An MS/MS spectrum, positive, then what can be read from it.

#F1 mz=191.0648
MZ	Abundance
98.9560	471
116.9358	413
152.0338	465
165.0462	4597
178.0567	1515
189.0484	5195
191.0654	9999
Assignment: Precursor ion composition C10H11N2S+; no structure assigned. Retention time: 2.7 min.
Annotated peaks: 191.0654 = C10H11N2S+ precursor; 165.0462 = C8H9N2S+

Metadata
Acquired on: maXis
Sample metadata: run type: pooled QC; method: C18 reversed phase, ESI, maXis Q-TOF
Data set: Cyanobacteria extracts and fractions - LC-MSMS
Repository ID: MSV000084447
